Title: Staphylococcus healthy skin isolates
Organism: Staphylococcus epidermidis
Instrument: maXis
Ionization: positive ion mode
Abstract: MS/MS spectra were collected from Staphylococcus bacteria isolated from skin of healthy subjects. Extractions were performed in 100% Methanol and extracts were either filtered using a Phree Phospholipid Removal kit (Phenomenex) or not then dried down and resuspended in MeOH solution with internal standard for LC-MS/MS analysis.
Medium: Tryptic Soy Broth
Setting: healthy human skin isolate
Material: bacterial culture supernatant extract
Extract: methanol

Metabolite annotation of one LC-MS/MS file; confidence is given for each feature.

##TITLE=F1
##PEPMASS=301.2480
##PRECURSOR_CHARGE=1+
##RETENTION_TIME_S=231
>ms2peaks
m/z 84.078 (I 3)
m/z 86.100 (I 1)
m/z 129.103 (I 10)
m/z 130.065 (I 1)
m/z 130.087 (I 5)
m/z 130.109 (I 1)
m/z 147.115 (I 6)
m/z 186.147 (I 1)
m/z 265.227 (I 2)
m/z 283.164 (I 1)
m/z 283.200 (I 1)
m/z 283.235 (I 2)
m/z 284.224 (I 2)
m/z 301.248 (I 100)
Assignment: Likely formula C16H32N2O3 ([M+H]+, ion C16H33N2O3+).
Candidates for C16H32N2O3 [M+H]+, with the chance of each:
- 0.06 Lys-C10:0, CCCCCCCCCC(=O)NC(CCCCN)C(=O)O
- 0.05 C10:0 N-Acyl Lysine, CCCCCCCCCC(=O)NCCCCC(N)C(=O)O
- 0.89 none of these
Annotated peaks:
- m/z 129.103 C6H13N2O+
- m/z 130.065 C9H8N+
- m/z 130.087 C6H12NO2+
- m/z 147.115 C11H15+
- m/z 186.147 C10H20NO2+
- m/z 265.227 C16H29N2O+
- m/z 283.235 C16H31N2O2+
- m/z 284.224 C16H30NO3+
- m/z 301.248 C16H33N2O3+ (precursor)

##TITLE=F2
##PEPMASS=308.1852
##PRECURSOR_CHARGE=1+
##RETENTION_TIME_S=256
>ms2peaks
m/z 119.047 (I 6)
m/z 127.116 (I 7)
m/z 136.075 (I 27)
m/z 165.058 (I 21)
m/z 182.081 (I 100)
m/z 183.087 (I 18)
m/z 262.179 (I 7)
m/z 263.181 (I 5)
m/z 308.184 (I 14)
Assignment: [M+H]+ of C17H25NO4. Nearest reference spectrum Tyr-C8:0, CCCCCCCC(=O)NC(Cc1ccc(O)cc1)C(=O)O; the fit is partial, so an isomer is as likely.
Annotated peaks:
- m/z 119.047 C8H7O+
- m/z 136.075 C8H10NO+
- m/z 182.081 C9H12NO3+
- m/z 262.179 C16H24NO2+
- m/z 308.184 C17H26NO4+ (precursor)

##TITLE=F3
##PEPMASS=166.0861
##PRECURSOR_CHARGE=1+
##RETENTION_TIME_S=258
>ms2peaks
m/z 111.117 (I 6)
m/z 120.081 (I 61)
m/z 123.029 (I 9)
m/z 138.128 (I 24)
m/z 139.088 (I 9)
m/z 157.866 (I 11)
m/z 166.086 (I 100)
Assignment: Likely formula C9H11NO2 ([M+H]+, ion C9H12NO2+).
Candidates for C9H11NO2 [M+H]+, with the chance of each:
- 0.17 Phenylalanine, NC(Cc1ccccc1)C(=O)O
- 0.83 none of these
Annotated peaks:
- m/z 120.081 C8H10N+
- m/z 166.086 C9H12NO2+ (precursor)

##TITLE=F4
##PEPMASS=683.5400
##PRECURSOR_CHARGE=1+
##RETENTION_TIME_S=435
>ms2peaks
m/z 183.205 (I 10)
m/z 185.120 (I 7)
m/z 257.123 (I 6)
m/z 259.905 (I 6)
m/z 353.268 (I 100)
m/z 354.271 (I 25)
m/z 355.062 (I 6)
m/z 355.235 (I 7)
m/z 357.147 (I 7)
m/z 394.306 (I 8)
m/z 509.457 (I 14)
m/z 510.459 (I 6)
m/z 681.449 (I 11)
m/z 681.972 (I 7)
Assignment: Composition C38H76NaO8+; not identified further.
Annotated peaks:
- m/z 257.123 C9H21O8+
- m/z 355.235 C16H35O8+
